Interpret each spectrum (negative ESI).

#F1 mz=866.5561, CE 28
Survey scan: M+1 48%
strong (>30%): 806.5361 [C45H77NO9P- loss of C2H4O2] 255.2333 [C16H31O2-]
medium (5-30%): 83.0501 [C5H7O-] 807.5380 343.2292 [C22H31O3-] 283.2661 78.9587 [O3P-] 152.9961 [C3H6O5P-] 281.2260 [C14H34O3P-] 480.3102 [C23H47NO7P-] 224.0694 [C7H15NO5P-] 153.0927 [C9H13O2-] 168.0438 [C4H11NO4P-]
weak (<5%): 127.0404 [C6H7O3-]
[M+HCOO]- of PC 38:6;O, C46H80NO9P. Retention 7.7 min.

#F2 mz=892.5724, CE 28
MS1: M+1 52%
strong (>30%): 832.5516 [C47H79NO9P- loss of C2H4O2] 281.2507 283.2649 [C18H35O2-]
medium (5-30%): 846.5683 [C48H81NO9P- loss of CH2O2] 83.0501 [C5H7O-] 833.5535 892.5851 78.9587 [O3P-] 343.2287 [C22H31O3-] 224.0698 [C7H15NO5P-] 168.0434 [C4H11NO4P-] 847.5680 152.9967 [C3H6O5P-] 79.9569
The ion is C49H83NO11P-. Likely class: Glycerophospholipids. Retention 7.7 min.

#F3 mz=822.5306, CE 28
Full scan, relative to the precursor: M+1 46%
strong (>30%): 279.2335 [C18H31O2-] 762.5092 [C43H73NO8P- loss of C2H4O2]
medium (5-30%): 283.2649 [C18H35O2-] 277.2178 [C18H29O2-] 822.5286 [C45H77NO10P- (precursor)] 275.2022 [C18H27O2-] 78.9587 [O3P-] 763.5119 280.2365 255.2331 [C16H31O2-] 341.2137 [C22H29O3-]
weak (<5%): 152.9958 [C3H6O5P-] 168.0436 [C4H11NO4P-] 71.0496 [C4H7O-]
[M+HCOO]- of PC 36:6, C44H76NO8P (rule-based lipid annotation). Retention 7.7 min.

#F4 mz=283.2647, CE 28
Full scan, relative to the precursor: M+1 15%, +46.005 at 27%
strong (>30%): 283.2647 [C18H35O2- (precursor)]
medium (5-30%): 239.2017 [C15H27O2- loss of C3H8]
weak (<5%): 265.1813 83.0499 [C5H7O-] 99.0453 [C5H7O2-] 239.1656 59.0141 [C2H3O2-] 97.0658 [C6H9O-] 57.0346 [C3H5O-] 98.0010 81.0346 [C5H5O-] 264.1568 79.9684
The ion is C18H35O2-. Likely class: Fatty Acyls. May be an in-source fragment. Retention 7.8 min.

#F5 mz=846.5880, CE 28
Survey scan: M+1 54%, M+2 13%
strong (>30%): 295.2287 [C18H31O3-] 786.5679 [C43H81NO9P- loss of C2H4O2] 283.2654 [C18H35O2-]
medium (5-30%): 846.5778 [C45H85NO11P- (precursor)] 195.1393 277.2182 787.5687 253.2175 251.2024 778.5046 168.0436 [C4H11NO4P-] 78.9587 296.2327 255.2335
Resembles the [M+HCOO]- spectrum of PC 36:2 (m/z 830.5917); the precursor differs by +O. Ion C45H85NO11P-, neutral C44H84NO9P. The scaffold is a hypothesis. Retention 7.8 min.

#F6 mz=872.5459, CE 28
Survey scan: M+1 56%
strong (>30%): 812.5252 [C47H75NO8P- loss of C2H4O2] 277.2178 [C18H29O2-] 327.2336 [C22H31O2-]
medium (5-30%): 813.5276 283.2425 [C21H31-] 872.5459 [C49H79NO10P- (precursor)] 168.0432 [C4H11NO4P-] 78.9588 [O3P-] 224.0695 [C7H15NO5P-] 303.2331 [C20H31O2-]
weak (<5%): 502.2958 278.2223 229.1955 328.2370
[M+HCOO]- of PC 18:3_22:6, C48H78NO8P (rule-based lipid annotation). Retention 7.8 min.

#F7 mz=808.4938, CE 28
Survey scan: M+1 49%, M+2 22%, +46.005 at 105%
strong (>30%): 808.4954 [C47H71NO8P- (precursor)] 301.2181 [C20H29O2-] 327.2337 [C22H31O2-]
medium (5-30%): 140.0121 [C2H7NO4P-] 78.9587 [O3P-] 283.2378 257.2275 [C19H29-] 196.0383 [C5H11NO5P-] 59.0141 [C2H3O2-] 152.9962 [C3H6O5P-] 498.2648 328.2364 284.2715 302.2218
Head-group and chain ions give phosphatidylethanolamine: PE 20:5_22:6, C47H72NO8P, [M-H]-. Retention 7.8 min.

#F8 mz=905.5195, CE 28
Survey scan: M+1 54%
strong (>30%): 905.5208 [C49H78O13P- (precursor)] 303.2337 [C20H31O2-] 241.0121 [C6H10O8P-]
medium (5-30%): 78.9587 [O3P-] 152.9961 [C3H6O5P-] 223.0016 [C6H8O7P-] 259.2435 [C19H31-] 601.2776 [C29H46O11P-] 439.2260 [C23H36O6P-] 96.9698 [H2O4P-]
weak (<5%): 304.2368 297.0390 [C9H14O9P-] 279.2332 [C18H31O2-] 259.0224 [C6H12O9P-]
phosphatidylinositol; PI 20:4_20:4; C49H79O13P; [M-H]-. Retention 7.8 min.

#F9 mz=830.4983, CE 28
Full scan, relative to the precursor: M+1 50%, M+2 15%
strong (>30%): 152.9962 [C3H6O5P-] 279.2333 [C18H31O2-] 830.4993 [C46H73NO10P- (precursor)] 78.9587 [O3P-] 743.4679 [C43H68O8P- loss of C3H5NO2] 327.2338 [C22H31O2-]
medium (5-30%): 283.2393 463.2270 [C25H36O6P-] 96.9699 [H2O4P-] 770.5358 415.2260 [C21H36O6P-] 744.4700 481.2365 [C25H38O7P-]
weak (<5%): 280.2363
phosphatidylserine; PS 18:2_22:6; C46H74NO10P; [M-H]-. Retention 7.8 min.

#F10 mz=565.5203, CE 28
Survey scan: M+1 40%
strong (>30%): 507.4790 [C33H63O3- loss of C3H6O] 565.5208 [C36H69O4- (precursor)] 547.5112 [C36H67O3- loss of H2O]
medium (5-30%): 73.0289 [C3H5O2-] 508.4829 57.0348 [C3H5O-] 535.5125 [C35H67O3- loss of CH2O]
weak (<5%): 548.5156 59.0142
The ion is C36H69O4-. Retention 7.8 min.

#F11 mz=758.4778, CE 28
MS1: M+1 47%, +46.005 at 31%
strong (>30%): 758.4864 [C43H69NO8P- (precursor)] 277.2175 [C18H29O2-] 295.2284 [C18H31O3-] 303.2333 [C20H31O2-] 251.2016 [C16H27O2-] 327.2336 [C22H31O2-] 283.2687 255.2338 [C16H31O2-]
medium (5-30%): 275.2041 140.0121 [C2H7NO4P-] 61.9882 279.2325 [C18H31O2-] 196.0380 [C5H11NO5P-] 78.9586 [O3P-]
PE 38:8, C43H70NO8P, [M-H]-; phosphatidylethanolamine by its class-specific fragments. Sum composition; the individual chains are not resolved. Retention 7.8 min.

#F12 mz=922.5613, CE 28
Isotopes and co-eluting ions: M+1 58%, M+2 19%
strong (>30%): 862.5411 [C51H77NO8P- loss of C2H4O2] 327.2337 [C22H31O2-]
medium (5-30%): 283.2436 [C21H31-] 863.5444 922.5641 [C53H81NO10P- (precursor)] 168.0434 [C4H11NO4P-] 78.9587 [O3P-] 224.0698 [C7H15NO5P-]
weak (<5%): 229.1965 552.3109 328.2369
Lipid: PC 22:6_22:6 (C52H80NO8P, [M+HCOO]-). Retention 7.8 min.

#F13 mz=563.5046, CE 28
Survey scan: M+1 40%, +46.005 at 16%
strong (>30%): 563.5051 [C36H67O4- (precursor)]
medium (5-30%): 521.4948 [C34H65O3- loss of C2H2O]
weak (<5%): 503.4839 [C34H63O2- loss of C2H4O2] 519.5190 507.4803 [C33H63O3- loss of C3H4O] 545.4970 [C36H65O3- loss of H2O] 491.4925 73.0290 [C3H5O2-] 535.5148 447.4584 [C31H59O-] 300.9503 501.5071 59.0140 [C2H3O2-] 517.5009 [C35H65O2- loss of CH2O2]
The ion is C36H67O4-. Retention 7.8 min.

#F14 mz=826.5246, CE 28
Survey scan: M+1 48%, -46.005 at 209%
strong (>30%): 283.2648 [C18H35O2-] 826.5277 [C44H77NO11P- (precursor)] 152.9962 [C3H6O5P-] 78.9587 [O3P-]
medium (5-30%): 739.4943 [C41H72O9P- loss of C3H5NO2] 419.2572 [C21H40O6P-] 319.2292 [C20H31O3-] 437.2681 [C21H42O7P-] 284.2682
weak (<5%): 303.2336 [C20H31O2-] 766.5359 96.9696 [H2O4P-] 740.4975 141.0559
The ion is C44H77NO11P-. Likely class: Glycerophospholipids. Retention 7.8 min.

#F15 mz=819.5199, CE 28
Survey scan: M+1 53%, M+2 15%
strong (>30%): 281.2492 [C18H33O2-] 819.5200 [C46H76O10P- (precursor)]
medium (5-30%): 327.2336 [C22H31O2-] 283.2435 [C21H31-] 282.2525
weak (<5%): 152.9959 [C3H6O5P-] 229.1966
Lipid: PG 18:1_22:6 (C46H77O10P, [M-H]-). Retention 7.9 min.

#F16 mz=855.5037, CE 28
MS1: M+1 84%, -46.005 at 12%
strong (>30%): 855.5044 [C45H76O13P- (precursor)] 253.2177 [C16H29O2-] 303.2338 [C20H31O2-] 241.0122 [C6H10O8P-] 152.9962 [C3H6O5P-] 78.9587 [O3P-]
medium (5-30%): 329.2493 [C22H33O2-] 223.0020 [C6H8O7P-] 389.2108 [C19H34O6P-] 551.2635 [C25H44O11P-] 769.4793 96.9699 [H2O4P-] 259.0224 [C6H12O9P-] 297.0393 [C9H14O9P-]
Fragments are those of a phosphatidylinositol. Mass fits PI 16:1_20:4, C45H77O13P, as [M-H]-. Retention 7.9 min.

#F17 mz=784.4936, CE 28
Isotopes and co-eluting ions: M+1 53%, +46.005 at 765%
strong (>30%): 277.2178 [C18H29O2-] 327.2337 [C22H31O2-] 784.4940 [C45H71NO8P- (precursor)]
medium (5-30%): 283.2427 [C21H31-] 140.0121 [C2H7NO4P-] 78.9587 [O3P-] 196.0384 [C5H11NO5P-] 59.0141 [C2H3O2-] 474.2627 [C23H41NO7P-] 278.2206 328.2373 229.1964 [C17H25-]
PE 18:3_22:6, C45H72NO8P, [M-H]-; phosphatidylethanolamine by its class-specific fragments. Chain lengths come from the fragments; sn-positions and double-bond positions are open. Retention 7.9 min.

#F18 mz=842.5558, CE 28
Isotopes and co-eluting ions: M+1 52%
strong (>30%): 782.5359 [C43H77NO9P- loss of C2H4O2] 255.2334 [C16H31O2-]
medium (5-30%): 115.0404 [C5H7O3-] 319.2285 [C20H31O3-] 301.2182 [C20H29O2-] 783.5378 842.5553 [C45H81NO11P- (precursor)] 257.2276 [C19H29-] 480.3097 [C23H47NO7P-] 59.0141 [C2H3O2-] 168.0435 [C4H11NO4P-] 224.0701 [C7H15NO5P-] 78.9587 [O3P-] 203.1806 [C15H23-]
C45H81NO11P-; most likely C44H80NO9P as [M+HCOO]-. No structure assigned. Likely class: Glycerophospholipids. Retention 7.9 min.

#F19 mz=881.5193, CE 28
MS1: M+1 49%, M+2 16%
strong (>30%): 881.5202 [C47H78O13P- (precursor)] 279.2334 [C18H31O2-] 241.0121 [C6H10O8P-] 303.2336 [C20H31O2-]
medium (5-30%): 78.9587 [O3P-] 152.9961 [C3H6O5P-] 223.0017 [C6H8O7P-] 415.2270 96.9699 [H2O4P-] 577.2781 [C27H46O11P-]
weak (<5%): 297.0388 [C9H14O9P-] 280.2370 259.2438 [C19H31-] 259.0220 [C6H12O9P-]
Head-group and chain ions give phosphatidylinositol: PI 18:2_20:4, C47H79O13P, [M-H]-. Retention 7.9 min.

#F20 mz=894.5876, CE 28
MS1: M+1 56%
strong (>30%): 834.5663 [C47H81NO9P- loss of C2H4O2] 283.2649 [C18H35O2-]
medium (5-30%): 835.5713 894.5817 [C49H85NO11P- (precursor)] 281.2240 69.0337 343.2276 [C22H31O3-] 224.0688 [C7H15NO5P-] 168.0437 [C4H11NO4P-] 78.9586 [O3P-]
weak (<5%): 508.3413 [C25H51NO7P-] 167.0724 [C9H11O3-] 284.2685 153.0924
[M+HCOO]- of PC 40:6;O, C48H84NO9P. Retention 7.9 min.

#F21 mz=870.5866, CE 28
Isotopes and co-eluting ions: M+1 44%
strong (>30%): 810.5664 [C45H81NO9P- loss of C2H4O2] 283.2647 [C18H35O2-] 319.2285 [C20H31O3-]
medium (5-30%): 811.5690 870.5837 [C47H85NO11P- (precursor)] 257.2276 [C19H29-] 301.2180 [C20H29O2-] 181.0879 [C10H13O3-] 331.2654 [C22H35O2-] 168.0431 [C4H11NO4P-] 329.2489 [C22H33O2-] 78.9587 [O3P-] 284.2686 224.0697 [C7H15NO5P-]
C47H85NO11P-; most likely C46H84NO9P as [M+HCOO]-. No structure assigned. Likely class: Glycerophospholipids. Retention 7.9 min.

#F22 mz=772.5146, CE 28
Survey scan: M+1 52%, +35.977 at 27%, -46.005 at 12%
strong (>30%): 712.4930 [C39H71NO8P- loss of C2H4O2] 277.2180 [C18H29O2-] 227.2022 [C14H27O2-] 279.2335 [C18H31O2-] 253.2173 [C16H29O2-] 251.2022 [C16H27O2-]
medium (5-30%): 225.1861 [C14H25O2-] 772.5161 [C41H75NO10P- (precursor)] 713.4977 300.9784 168.0436 [C4H11NO4P-] 61.9883 281.2488 [C18H33O2-] 78.9587 [O3P-]
[M+HCOO]- of PC 32:3, C40H74NO8P (rule-based lipid annotation). Retention 7.9 min.

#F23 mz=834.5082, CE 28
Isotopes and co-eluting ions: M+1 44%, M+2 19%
strong (>30%): 327.2339 [C22H31O2-] 834.5104 [C49H73NO8P- (precursor)] 283.2415
medium (5-30%): 78.9587 [O3P-] 140.0120 [C2H7NO4P-] 59.0142 [C2H3O2-] 196.0383 [C5H11NO5P-] 328.2366 229.1963 [C17H25-] 524.2815 [C34H38NO4-]
weak (<5%): 212.8205 774.5199 152.9956 300.9508
phosphatidylethanolamine; PE 22:6_22:6; C49H74NO8P; [M-H]-. Retention 7.9 min.

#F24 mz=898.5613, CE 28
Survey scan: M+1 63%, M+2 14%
strong (>30%): 838.5413 [C49H77NO8P- loss of C2H4O2] 303.2339 [C20H31O2-]
medium (5-30%): 839.5449 327.2340 [C22H31O2-] 898.5629 [C51H81NO10P- (precursor)] 259.2435 [C19H31-] 283.2433 [C21H31-] 78.9587 [O3P-] 168.0435 [C4H11NO4P-] 224.0696 [C7H15NO5P-] 304.2375
weak (<5%): 552.3111
Fragments are those of a phosphatidylcholine. Mass fits PC 20:4_22:6, C50H80NO8P, as [M+HCOO]-. Retention 7.9 min.

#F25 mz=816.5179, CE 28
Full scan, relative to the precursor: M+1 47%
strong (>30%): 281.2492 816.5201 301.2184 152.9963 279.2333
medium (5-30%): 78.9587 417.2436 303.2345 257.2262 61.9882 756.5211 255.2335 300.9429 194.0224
Unknown. Retention 7.9 min.

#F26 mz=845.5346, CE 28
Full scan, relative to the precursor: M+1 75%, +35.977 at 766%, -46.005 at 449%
strong (>30%): 307.2649 [C20H35O2-] 293.2130 [C18H29O3-] 845.5364 [C48H78O10P- (precursor)] 785.5530 294.2166 283.2672
medium (5-30%): 284.2684 784.5513 327.2335 [C22H31O2-] 255.2329 [C16H31O2-] 303.2334 [C20H31O2-] 786.5663 78.9586 [O3P-] 305.2488 [C20H33O2-]
[M-H]- of PG 42:8, C48H79O10P (rule-based lipid annotation). Retention 7.9 min.

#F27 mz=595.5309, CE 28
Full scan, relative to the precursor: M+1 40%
strong (>30%): 595.5317 [C37H71O5- (precursor)]
medium (5-30%): 549.5260 [C36H69O3- loss of CH2O2] 577.5211 [C37H69O4- loss of H2O] 507.4786 [C33H63O3- loss of C4H8O2] 533.5314 [C36H69O2- loss of CH2O3]
weak (<5%): 465.4346 559.5089 [C37H67O3- loss of 2 H2O] 59.0141 [C2H3O2-] 337.3145 521.4937 [C34H65O3- loss of C3H6O2] 578.5259 57.0348 [C3H5O-] 295.2636 [C19H35O2-] 508.4806
The ion is C37H71O5-. Retention 7.9 min.

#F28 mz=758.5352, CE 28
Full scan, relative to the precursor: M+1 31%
strong (>30%): 295.2287 [C18H31O3-] 283.2664 758.5366 [C41H77NO9P- (precursor)] 277.2177 [C18H29O2-] 171.1029 [C9H15O3-] 251.2021 [C16H27O2-]
medium (5-30%): 327.2334 [C22H31O2-] 140.0121 [C2H7NO4P-] 253.2173 [C16H29O2-] 78.9587 [O3P-] 196.0382 [C5H11NO5P-] 296.2311 300.9540 279.2333 [C18H31O2-]
[M-H]- of PE 36:2;O, C41H78NO9P. Retention 8.0 min.

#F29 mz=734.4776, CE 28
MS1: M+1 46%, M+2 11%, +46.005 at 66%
strong (>30%): 253.2177 [C16H29O2-] 734.4788 [C41H69NO8P- (precursor)] 301.2184 [C20H29O2-]
medium (5-30%): 257.2279 [C19H29-] 140.0120 [C2H7NO4P-] 78.9588 [O3P-] 196.0388 [C5H11NO5P-] 302.2213 254.2209 450.2628 [C21H41NO7P-] 59.0141 [C2H3O2-]
weak (<5%): 300.9706 303.2339 [C20H31O2-] 203.1802 [C15H23-]
Fragments are those of a phosphatidylethanolamine. Mass fits PE 16:1_20:5, C41H70NO8P, as [M-H]-. Retention 8.0 min.

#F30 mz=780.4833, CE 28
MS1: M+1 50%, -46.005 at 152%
strong (>30%): 255.2334 [C16H31O2-] 152.9962 [C3H6O5P-] 780.4947
medium (5-30%): 78.9588 [O3P-] 281.2493 [C18H33O2-] 693.4508 [C39H66O8P- loss of C3H5NO2] 301.2182 [C20H29O2-] 391.2267 [C19H36O6P-] 256.2362 409.2369 [C19H38O7P-] 115.0405 [C5H7O3-]
weak (<5%): 257.2277 [C19H29-] 319.2283 [C20H31O3-] 96.9699
Fragments are those of a phosphatidylserine. Mass fits PS 16:0_20:5, C42H72NO10P, as [M-H]-. Retention 8.0 min.

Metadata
Organism or sample type: Mus musculus
Acquired on: Thermo Q Exactive HF hybrid Orbitrap
Preparation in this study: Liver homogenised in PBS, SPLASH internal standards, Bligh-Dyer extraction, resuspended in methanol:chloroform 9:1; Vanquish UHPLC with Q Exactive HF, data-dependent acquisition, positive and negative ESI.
Medium: standard chow diet
Material: liver
Project: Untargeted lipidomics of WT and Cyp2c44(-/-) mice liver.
